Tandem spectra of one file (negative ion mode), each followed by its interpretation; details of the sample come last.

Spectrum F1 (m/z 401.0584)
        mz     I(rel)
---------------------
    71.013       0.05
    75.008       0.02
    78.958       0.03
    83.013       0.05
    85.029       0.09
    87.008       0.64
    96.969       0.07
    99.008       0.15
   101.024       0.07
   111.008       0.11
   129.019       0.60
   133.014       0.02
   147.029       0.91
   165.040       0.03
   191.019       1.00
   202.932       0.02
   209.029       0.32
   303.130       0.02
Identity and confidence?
Level 4: C12H17O15-. Retention 1.0 min. Collision energy 35.
Peaks: m/z 71.013 C3H3O2-; m/z 83.013 C4H3O2-; m/z 85.029 C4H5O2-; m/z 87.008 C3H3O3-; m/z 99.008 C4H3O3-; m/z 101.024 C4H5O3-; m/z 111.008 C5H3O3-; m/z 129.019 C5H5O4-; m/z 147.029 C5H7O5-; m/z 191.019 C6H7O7-; m/z 209.029 C6H9O8- (loss of C6H8O7)

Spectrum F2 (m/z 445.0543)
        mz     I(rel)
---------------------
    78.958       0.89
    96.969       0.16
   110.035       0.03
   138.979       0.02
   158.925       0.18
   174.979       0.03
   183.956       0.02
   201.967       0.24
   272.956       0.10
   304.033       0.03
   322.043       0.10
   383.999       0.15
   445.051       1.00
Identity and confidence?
C11H20N4O11P2, seen as [M-H]-. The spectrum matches Cdp-ethanolamine, NCCOP(=O)(O)OP(=O)(O)OCC1OC(n2ccc(N)nc2=O)C(O)C1O (MSI level 2). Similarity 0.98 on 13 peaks. Retention 0.8 min. Collision energy 35.
Peaks: m/z 78.958 O3P- metaphosphate; m/z 96.969 H2O4P- dihydrogen phosphate; m/z 110.035 C4H4N3O-; m/z 138.979 C2H4O5P-; m/z 174.979 C5H4O5P-; m/z 183.956 C2H4NO5P2-; m/z 201.967 C2H6NO6P2-; m/z 272.956 C5H7O9P2- (loss of C6H12N4O2); m/z 304.033 C9H11N3O7P- (loss of C2H8NO4P); m/z 322.043 C9H13N3O8P- (loss of C2H6NO3P); m/z 383.999 C9H12N3O10P2- (loss of C2H7NO); m/z 445.051 precursor

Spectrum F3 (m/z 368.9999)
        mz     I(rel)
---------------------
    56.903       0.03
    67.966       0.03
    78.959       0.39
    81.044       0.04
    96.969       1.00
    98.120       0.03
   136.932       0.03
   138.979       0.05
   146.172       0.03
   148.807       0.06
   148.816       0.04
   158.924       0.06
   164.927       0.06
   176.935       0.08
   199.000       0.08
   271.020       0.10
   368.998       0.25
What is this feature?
Ion C7H15O13P2-, likely [M-H]- of C7H16O13P2; structure open. Confidence 0.98. Retention 0.4 min. Collision energy 35.
Structure candidates for C7H16O13P2 [M-H]-, most likely first: sedoheptulose 1,7-bisphosphate, O=C(COP(=O)(O)O)C(O)C(O)C(O)C(O)COP(=O)(O)O (15%); O=P(O)(O)OCC1OC(O)(COP(=O)(O)O)C(O)C(O)C1O (in silico) (9%); O=C(CO)C(O)C(O)C(O)C(O)COP(=O)(O)OP(=O)(O)O (6%); glycero-manno-heptose 1,7-bisphosphate, O=P(O)(O)OCC(O)C1OC(OP(=O)(O)O)C(O)C(O)C1O (4%); none of these (66%)
Peaks: m/z 78.959 O3P-; m/z 96.969 H2O4P-; m/z 138.979 C2H4O5P-; m/z 199.000 C4H8O7P- (loss of C3H7O6P); m/z 271.020 C7H12O9P- (loss of H3PO4); m/z 368.998 precursor

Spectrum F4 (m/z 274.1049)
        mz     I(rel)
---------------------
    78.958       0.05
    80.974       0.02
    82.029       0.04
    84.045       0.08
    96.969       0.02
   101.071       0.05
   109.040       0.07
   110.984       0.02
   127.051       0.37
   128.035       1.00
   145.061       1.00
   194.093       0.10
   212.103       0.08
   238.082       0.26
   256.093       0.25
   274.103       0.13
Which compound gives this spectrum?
Ion formula C10H16N3O6-; adduct and structure open. Confidence 1.00. Retention 0.9 min. Collision energy 35.
Peaks: m/z 82.029 C4H4NO- (loss of C6H12N2O5); m/z 84.045 C4H6NO- (loss of C6H10N2O5); m/z 101.071 C4H9N2O- (loss of C6H7NO5); m/z 109.040 C5H5N2O- (loss of C5H11NO5); m/z 127.051 C5H7N2O2- (loss of C5H9NO4); m/z 128.035 C5H6NO3- (loss of C5H10N2O3); m/z 145.061 C5H9N2O3- (loss of C5H7NO3); m/z 194.093 C9H12N3O2- (loss of CH4O4); m/z 212.103 C9H14N3O3- (loss of CH2O3); m/z 238.082 C10H12N3O4- (loss of 2 H2O); m/z 256.093 C10H14N3O5- (loss of H2O); m/z 274.103 precursor

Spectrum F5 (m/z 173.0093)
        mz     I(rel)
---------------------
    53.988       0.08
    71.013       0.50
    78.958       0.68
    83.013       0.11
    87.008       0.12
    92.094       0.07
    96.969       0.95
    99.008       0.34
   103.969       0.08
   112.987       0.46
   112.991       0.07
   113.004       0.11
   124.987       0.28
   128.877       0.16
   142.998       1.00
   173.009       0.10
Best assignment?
Ion formula C6H5O6-; adduct and structure open. Confidence 1.00. Retention 1.0 min. Collision energy 35.
Peaks: m/z 71.013 C3H3O2- (loss of C3H2O4); m/z 83.013 C4H3O2- (loss of C2H2O4); m/z 87.008 C3H3O3- (loss of C3H2O3); m/z 99.008 C4H3O3- (loss of C2H2O3); m/z 112.987 C4HO4- (loss of C2H4O2); m/z 142.998 C5H3O5- (loss of CH2O); m/z 173.009 precursor

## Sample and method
Sample origin: Homo sapiens
Mass spectrometer: Thermo Fusion Tribrid Orbitrap
Study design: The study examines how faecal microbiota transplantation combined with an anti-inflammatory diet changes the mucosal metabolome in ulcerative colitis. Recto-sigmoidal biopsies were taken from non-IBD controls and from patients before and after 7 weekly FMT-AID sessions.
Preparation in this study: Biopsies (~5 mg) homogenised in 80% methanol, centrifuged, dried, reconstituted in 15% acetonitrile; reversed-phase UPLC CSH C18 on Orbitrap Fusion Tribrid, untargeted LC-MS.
Sample: treatment: before FMT-AID; material: colon biopsy; clinical group: ulcerative colitis; chromatography: Reversed phase; ACQUITY UPLC CSH C18 (100 x 1 mm, 1.7 um)
Title: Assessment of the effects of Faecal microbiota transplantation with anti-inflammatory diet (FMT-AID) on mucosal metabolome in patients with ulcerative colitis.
